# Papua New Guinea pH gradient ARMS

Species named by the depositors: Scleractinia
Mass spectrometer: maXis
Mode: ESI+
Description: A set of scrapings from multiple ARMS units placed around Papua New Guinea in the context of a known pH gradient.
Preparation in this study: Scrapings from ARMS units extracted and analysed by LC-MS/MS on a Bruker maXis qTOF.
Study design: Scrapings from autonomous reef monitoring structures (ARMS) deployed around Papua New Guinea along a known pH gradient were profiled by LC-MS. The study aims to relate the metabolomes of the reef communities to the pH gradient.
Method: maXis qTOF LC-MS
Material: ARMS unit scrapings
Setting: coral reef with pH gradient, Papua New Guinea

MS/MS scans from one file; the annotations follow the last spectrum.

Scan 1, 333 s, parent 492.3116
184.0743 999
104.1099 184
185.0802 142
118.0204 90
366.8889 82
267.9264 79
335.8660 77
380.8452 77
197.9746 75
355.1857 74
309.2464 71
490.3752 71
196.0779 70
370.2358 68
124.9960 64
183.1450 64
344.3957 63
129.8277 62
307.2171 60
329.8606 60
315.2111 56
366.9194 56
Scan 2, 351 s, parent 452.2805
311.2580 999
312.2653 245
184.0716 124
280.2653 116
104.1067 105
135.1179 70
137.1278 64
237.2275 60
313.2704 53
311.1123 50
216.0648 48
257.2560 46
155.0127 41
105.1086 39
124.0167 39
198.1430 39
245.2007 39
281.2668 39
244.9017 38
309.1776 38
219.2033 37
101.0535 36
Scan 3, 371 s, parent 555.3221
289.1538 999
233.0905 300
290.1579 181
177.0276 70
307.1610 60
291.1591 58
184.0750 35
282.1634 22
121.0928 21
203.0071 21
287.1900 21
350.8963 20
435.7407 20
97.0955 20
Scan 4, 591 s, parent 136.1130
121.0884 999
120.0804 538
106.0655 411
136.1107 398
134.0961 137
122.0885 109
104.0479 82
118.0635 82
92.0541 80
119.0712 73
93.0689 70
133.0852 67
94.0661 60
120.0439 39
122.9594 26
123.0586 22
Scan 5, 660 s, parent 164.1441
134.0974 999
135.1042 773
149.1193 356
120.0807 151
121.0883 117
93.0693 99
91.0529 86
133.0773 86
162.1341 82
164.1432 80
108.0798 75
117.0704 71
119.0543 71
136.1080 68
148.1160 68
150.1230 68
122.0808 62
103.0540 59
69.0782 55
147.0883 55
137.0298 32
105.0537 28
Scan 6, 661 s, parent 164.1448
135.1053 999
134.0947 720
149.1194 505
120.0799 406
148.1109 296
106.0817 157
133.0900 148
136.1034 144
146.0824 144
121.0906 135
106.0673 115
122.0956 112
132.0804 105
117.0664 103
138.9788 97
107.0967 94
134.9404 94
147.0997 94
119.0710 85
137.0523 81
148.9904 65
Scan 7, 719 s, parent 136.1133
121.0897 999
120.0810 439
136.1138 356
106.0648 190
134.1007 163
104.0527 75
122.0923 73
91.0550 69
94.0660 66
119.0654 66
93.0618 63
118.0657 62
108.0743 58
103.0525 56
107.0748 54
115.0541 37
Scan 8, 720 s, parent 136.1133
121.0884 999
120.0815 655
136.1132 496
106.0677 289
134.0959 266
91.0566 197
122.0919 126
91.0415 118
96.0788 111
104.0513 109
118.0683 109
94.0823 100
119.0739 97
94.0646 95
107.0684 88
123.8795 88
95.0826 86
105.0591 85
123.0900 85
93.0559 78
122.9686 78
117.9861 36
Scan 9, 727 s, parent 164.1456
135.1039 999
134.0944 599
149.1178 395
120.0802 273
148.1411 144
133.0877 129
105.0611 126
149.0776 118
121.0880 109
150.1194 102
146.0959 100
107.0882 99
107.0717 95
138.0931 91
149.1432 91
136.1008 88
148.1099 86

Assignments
1 (492.3116): Ion formula C24H47NO7P+; adduct and structure open. Likely class: Glycerophospholipids. Estimated probability 0.93.
Assigned peaks: 355.1857 C15H32O7P+ (C9H15N lost); 315.2111 C17H32O3P+ (C7H15NO4 lost)
2 (452.2805): Ion formula C21H43NO7P+; adduct and structure open. Likely class: Glycerophospholipids. Estimated probability 0.99.
Assigned peaks: 311.2580 C19H35O3+ (C2H8NO4P lost); 280.2653 C18H34NO+ (C3H9O6P lost); 184.0716 C5H15NO4P+; 135.1179 C10H15+; 104.1067 C5H14NO+
3 (555.3221): Ion formula C24H54NaO8P2+; adduct and structure open. Likely class: Organic phosphoric acids and derivatives. Estimated probability 0.98.
Assigned peaks: 307.1610 C12H29NaO5P+; 177.0276 C4H11NaO4P+
4 (136.1130): Ion formula C9H14N+; adduct and structure open. Likely class: Pyridines and derivatives.
Assigned peaks: 136.1107 precursor; 120.0804 C8H10N+ (CH4 lost); 106.0655 C7H8N+ (C2H6 lost); 94.0661 C6H8N+ (C3H6 lost); 93.0689 C7H9+ (C2H5N lost)
5 (164.1441): Likely formula C11H17N ([M+H]+, ion C11H18N+).
Assigned peaks: 164.1432 precursor; 134.0974 C9H12N+ (C2H6 lost); 120.0807 C8H10N+ (C3H8 lost); 108.0798 C7H10N+ (C4H8 lost); 93.0693 C7H9+ (C4H9N lost); 91.0529 C7H7+ (C4H11N lost)
6 (164.1448): Likely formula C11H17N ([M+H]+, ion C11H18N+). Estimated probability 0.94.
Assigned peaks: 148.1109 C10H14N+ (CH4 lost); 134.0947 C9H12N+ (C2H6 lost); 122.0956 C8H12N+ (C3H6 lost); 120.0799 C8H10N+ (C3H8 lost)
7 (136.1133): Ion formula C9H14N+; adduct and structure open. Likely class: Pyridines and derivatives. Estimated probability 1.00.
Assigned peaks: 120.0810 C8H10N+ (CH4 lost); 106.0648 C7H8N+ (C2H6 lost); 94.0660 C6H8N+ (C3H6 lost); 91.0550 C7H7+ (C2H7N lost)
8 (136.1133): Ion formula C9H14N+; adduct and structure open. Likely class: Pyridines and derivatives. Estimated probability 1.00.
Assigned peaks: 136.1132 precursor; 120.0815 C8H10N+ (CH4 lost); 96.0788 C6H10N+ (C3H4 lost); 94.0646 C6H8N+ (C3H6 lost)
9 (164.1456): Likely formula C11H17N ([M+H]+, ion C11H18N+).
Assigned peaks: 148.1099 C10H14N+ (CH4 lost); 134.0944 C9H12N+ (C2H6 lost); 120.0802 C8H10N+ (C3H8 lost)
